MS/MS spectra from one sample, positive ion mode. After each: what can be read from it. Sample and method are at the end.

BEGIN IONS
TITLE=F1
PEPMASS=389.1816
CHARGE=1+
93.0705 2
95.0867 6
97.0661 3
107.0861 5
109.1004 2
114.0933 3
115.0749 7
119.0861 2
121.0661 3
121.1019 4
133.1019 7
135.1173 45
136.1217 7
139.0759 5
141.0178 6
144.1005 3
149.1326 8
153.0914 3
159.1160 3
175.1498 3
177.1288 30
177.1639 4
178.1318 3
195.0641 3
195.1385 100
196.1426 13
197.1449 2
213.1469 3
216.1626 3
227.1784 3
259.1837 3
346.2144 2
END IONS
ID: C18H29O9+; most likely C18H28O9 as [M+H]+. No structure assigned. Confidence 0.92. Observed at 3.0 min.
Assigned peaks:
  95.0867 C7H11+
  107.0861 C8H11+
  115.0749 C6H11O2+
  121.1019 C9H13+
  133.1019 C10H13+
  135.1173 C10H15+
  139.0759 C8H11O2+
  141.0178 C6H5O4+
  149.1326 C11H17+
  177.1288 C12H17O+
  195.1385 C12H19O2+

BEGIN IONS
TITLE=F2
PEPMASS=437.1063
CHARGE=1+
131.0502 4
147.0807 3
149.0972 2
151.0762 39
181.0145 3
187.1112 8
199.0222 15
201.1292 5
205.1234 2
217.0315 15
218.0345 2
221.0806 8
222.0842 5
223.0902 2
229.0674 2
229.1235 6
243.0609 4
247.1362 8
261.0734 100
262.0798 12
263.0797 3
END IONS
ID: C18H22NaO11+; most likely C18H22O11 as [M+Na]+. No structure assigned. Confidence 0.91. Observed at 3.4 min.
Assigned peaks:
  151.0762 C9H11O2+
  199.0222 C6H8NaO6+
  217.0315 C6H10NaO7+
  221.0806 C12H13O4+
  229.1235 C15H17O2+
  261.0734 C12H14NaO5+

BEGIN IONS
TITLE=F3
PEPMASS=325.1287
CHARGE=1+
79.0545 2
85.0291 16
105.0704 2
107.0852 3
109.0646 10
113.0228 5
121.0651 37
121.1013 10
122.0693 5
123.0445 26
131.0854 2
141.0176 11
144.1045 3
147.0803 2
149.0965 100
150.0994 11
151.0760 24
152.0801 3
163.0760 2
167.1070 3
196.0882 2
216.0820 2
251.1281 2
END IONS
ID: Composition C16H21O7+; not identified further. Confidence 0.99. Observed at 3.1 min.
Assigned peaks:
  85.0291 C4H5O2+
  109.0646 C7H9O+
  113.0228 C5H5O3+
  121.0651 C8H9O+
  121.1013 C9H13+
  123.0445 C7H7O2+
  149.0965 C10H13O+
  151.0760 C9H11O2+

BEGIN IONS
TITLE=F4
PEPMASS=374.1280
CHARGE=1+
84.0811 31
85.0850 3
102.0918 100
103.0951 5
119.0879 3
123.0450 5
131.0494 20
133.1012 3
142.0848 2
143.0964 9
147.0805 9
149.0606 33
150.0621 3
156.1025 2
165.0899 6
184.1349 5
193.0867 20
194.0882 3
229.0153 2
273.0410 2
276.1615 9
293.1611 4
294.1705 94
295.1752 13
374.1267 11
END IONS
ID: C16H24NO7S+; most likely C16H23NO7S as [M+H]+. No structure assigned. Confidence 0.92. Observed at 3.1 min.
Assigned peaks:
  84.0811 C5H10N+
  102.0918 C5H12NO+
  123.0450 C7H7O2+
  131.0494 C9H7O+
  147.0805 C10H11O+
  149.0606 C9H9O2+
  193.0867 C11H13O3+
  276.1615 C16H22NO3+
  294.1705 C16H24NO4+
  374.1267 C16H24NO7S+ (precursor)
Possible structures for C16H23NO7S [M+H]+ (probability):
  O=C(CCCCc1ccc(O)c(OS(=O)(=O)O)c1)N1CCC(O)CC1: 0.46
  O=C(CCCCc1ccc(O)c(OS(=O)(=O)O)c1)N1CCCC(O)C1 (in silico): 0.03
  something else: 0.51

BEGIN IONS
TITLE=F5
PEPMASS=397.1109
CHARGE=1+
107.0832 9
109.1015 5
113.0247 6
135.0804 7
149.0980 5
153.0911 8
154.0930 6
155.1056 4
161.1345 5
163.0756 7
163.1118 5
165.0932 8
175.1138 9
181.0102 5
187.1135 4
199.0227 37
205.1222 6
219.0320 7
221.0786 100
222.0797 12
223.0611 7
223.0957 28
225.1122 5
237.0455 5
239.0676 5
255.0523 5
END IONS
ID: Composition C16H22NaO10+; not identified further. Confidence 0.92. Observed at 3.0 min.
Assigned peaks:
  109.1015 C8H13+
  135.0804 C9H11O+
  153.0911 C9H13O2+
  155.1056 C7H16NaO2+
  163.0756 C10H11O2+
  163.1118 C11H15O+
  199.0227 C6H8NaO6+
  205.1222 C13H17O2+
  221.0786 C10H14NaO4+
  223.0611 C11H11O5+
  223.0957 C10H16NaO4+
  225.1122 C12H17O4+

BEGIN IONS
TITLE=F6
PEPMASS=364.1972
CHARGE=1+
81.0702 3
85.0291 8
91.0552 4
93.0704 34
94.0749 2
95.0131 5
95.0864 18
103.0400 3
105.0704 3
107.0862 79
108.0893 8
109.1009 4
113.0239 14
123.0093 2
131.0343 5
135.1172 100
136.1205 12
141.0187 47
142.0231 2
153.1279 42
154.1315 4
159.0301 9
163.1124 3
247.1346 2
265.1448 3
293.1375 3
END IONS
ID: C16H30NO8+; most likely C16H26O8 as [M+NH4]+. No structure assigned. Confidence 0.96. Observed at 3.6 min.
Assigned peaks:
  85.0291 C4H5O2+
  93.0704 C7H9+
  95.0131 C5H3O2+
  95.0864 C7H11+
  107.0862 C8H11+
  109.1009 C8H13+
  113.0239 C5H5O3+
  131.0343 C5H7O4+
  135.1172 C10H15+
  141.0187 C6H5O4+
  153.1279 C10H17O+
  159.0301 C6H7O5+

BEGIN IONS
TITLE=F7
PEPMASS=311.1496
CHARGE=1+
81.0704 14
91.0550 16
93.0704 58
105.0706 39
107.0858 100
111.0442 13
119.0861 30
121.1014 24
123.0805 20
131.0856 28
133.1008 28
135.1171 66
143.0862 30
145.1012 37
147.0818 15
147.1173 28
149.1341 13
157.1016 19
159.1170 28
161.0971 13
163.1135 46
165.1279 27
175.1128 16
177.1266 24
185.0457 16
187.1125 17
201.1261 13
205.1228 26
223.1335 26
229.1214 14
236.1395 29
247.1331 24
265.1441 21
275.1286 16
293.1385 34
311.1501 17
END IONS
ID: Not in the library, but it fragments like Verrucarol (CC1=CC2OC3CC(O)C(C)(C2(CO)CC1)C31CO1) offset by +43.9898 = +CO2. 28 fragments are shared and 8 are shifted. Ion C16H23O6+, neutral C16H22O6. The scaffold is a hypothesis. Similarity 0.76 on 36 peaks. Observed at 3.6 min.
Assigned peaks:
  81.0704 C6H9+
  91.0550 C7H7+
  93.0704 C7H9+
  105.0706 C8H9+
  107.0858 C8H11+
  111.0442 C6H7O2+
  119.0861 C9H11+
  121.1014 C9H13+
  123.0805 C8H11O+
  131.0856 C10H11+
  133.1008 C10H13+
  143.0862 C11H11+
  145.1012 C11H13+
  147.0818 C10H11O+
  147.1173 C11H15+
  157.1016 C12H13+
  159.1170 C12H15+
  161.0971 C11H13O+
  175.1128 C12H15O+
  187.1125 C13H15O+
  205.1228 C13H17O2+
  247.1331 C15H19O3+
  275.1286 C16H19O4+
  293.1385 C16H21O5+
  311.1501 C16H23O6+ (precursor)

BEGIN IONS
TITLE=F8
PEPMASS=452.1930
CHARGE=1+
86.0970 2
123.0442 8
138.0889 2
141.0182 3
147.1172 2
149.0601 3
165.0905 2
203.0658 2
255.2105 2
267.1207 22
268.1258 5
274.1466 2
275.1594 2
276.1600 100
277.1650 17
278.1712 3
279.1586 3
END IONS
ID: Composition C22H30NO9+; not identified further. Confidence 0.92. Observed at 3.7 min.
Assigned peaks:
  123.0442 C7H7O2+
  276.1600 C16H22NO3+

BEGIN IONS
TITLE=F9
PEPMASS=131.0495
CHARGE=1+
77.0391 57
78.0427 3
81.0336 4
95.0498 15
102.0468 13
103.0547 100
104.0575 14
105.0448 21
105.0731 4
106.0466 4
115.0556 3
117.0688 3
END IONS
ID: Composition C9H7O+; not identified further. Confidence 1.00. Observed at 3.4 min.
Assigned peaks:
  77.0391 C6H5+
  102.0468 C8H6+•
  103.0547 C8H7+

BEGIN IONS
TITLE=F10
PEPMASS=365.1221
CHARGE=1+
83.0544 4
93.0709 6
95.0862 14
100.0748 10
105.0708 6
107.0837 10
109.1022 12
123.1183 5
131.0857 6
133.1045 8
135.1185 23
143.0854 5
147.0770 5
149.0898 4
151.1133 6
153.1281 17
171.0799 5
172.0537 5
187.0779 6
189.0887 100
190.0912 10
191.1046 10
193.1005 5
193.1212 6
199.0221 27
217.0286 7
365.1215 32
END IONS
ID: C16H22NaO8+; most likely C16H22O8 as [M+Na]+. No structure assigned. Confidence 0.93. Observed at 3.2 min.
Assigned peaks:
  93.0709 C7H9+
  95.0862 C7H11+
  105.0708 C8H9+
  109.1022 C8H13+
  131.0857 C10H11+
  143.0854 C11H11+
  153.1281 C10H17O+
  189.0887 C10H14NaO2+
  191.1046 C10H16NaO2+
  193.1212 C10H18NaO2+
  199.0221 C6H8NaO6+
  365.1215 C16H22NaO8+ (precursor)

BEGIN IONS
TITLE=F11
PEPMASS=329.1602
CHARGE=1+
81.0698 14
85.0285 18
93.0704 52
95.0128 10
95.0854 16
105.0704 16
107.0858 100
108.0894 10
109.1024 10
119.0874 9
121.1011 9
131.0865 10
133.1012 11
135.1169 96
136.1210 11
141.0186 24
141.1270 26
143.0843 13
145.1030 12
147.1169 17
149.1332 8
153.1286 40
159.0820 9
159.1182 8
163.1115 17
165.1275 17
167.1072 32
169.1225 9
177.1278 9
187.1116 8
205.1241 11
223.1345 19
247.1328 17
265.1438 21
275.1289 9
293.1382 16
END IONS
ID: Composition C16H25O7+; not identified further. Confidence 0.98. Observed at 3.7 min.
Assigned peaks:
  81.0698 C6H9+
  85.0285 C4H5O2+
  93.0704 C7H9+
  95.0128 C5H3O2+
  95.0854 C7H11+
  105.0704 C8H9+
  107.0858 C8H11+
  109.1024 C8H13+
  121.1011 C9H13+
  131.0865 C10H11+
  133.1012 C10H13+
  135.1169 C10H15+
  141.0186 C6H5O4+
  141.1270 C9H17O+
  147.1169 C11H15+
  149.1332 C11H17+
  153.1286 C10H17O+
  159.1182 C12H15+
  163.1115 C11H15O+
  165.1275 C11H17O+
  167.1072 C10H15O2+
  169.1225 C10H17O2+
  177.1278 C12H17O+
  187.1116 C13H15O+
  223.1345 C13H19O3+
  247.1328 C15H19O3+
  265.1438 C15H21O4+
  275.1289 C16H19O4+
  293.1382 C16H21O5+

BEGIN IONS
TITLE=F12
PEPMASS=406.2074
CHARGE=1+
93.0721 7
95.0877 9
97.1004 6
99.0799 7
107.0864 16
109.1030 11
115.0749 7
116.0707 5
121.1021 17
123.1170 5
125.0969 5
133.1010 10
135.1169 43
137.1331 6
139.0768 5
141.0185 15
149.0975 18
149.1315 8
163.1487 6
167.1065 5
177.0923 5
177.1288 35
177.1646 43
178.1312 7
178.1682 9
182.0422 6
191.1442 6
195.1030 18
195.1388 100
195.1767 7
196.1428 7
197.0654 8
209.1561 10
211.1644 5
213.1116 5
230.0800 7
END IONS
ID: C18H32NO9+; most likely C18H28O9 as [M+NH4]+. No structure assigned. Confidence 0.95. Observed at 3.0 min.
Assigned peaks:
  99.0799 C6H11O+
  107.0864 C8H11+
  115.0749 C6H11O2+
  121.1021 C9H13+
  123.1170 C9H15+
  125.0969 C8H13O+
  133.1010 C10H13+
  135.1169 C10H15+
  137.1331 C10H17+
  141.0185 C6H5O4+
  163.1487 C12H19+
  167.1065 C10H15O2+
  177.0923 C11H13O2+
  177.1288 C12H17O+
  177.1646 C13H21+
  191.1442 C13H19O+
  195.1030 C11H15O3+
  195.1388 C12H19O2+
  197.0654 C6H13O7+

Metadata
Organism: Homo sapiens
Mass spectrometer: maXis
Material: urine
Method: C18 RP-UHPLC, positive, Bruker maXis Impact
Treatment: after probiotic supplement
Clinical group: pregnant
Data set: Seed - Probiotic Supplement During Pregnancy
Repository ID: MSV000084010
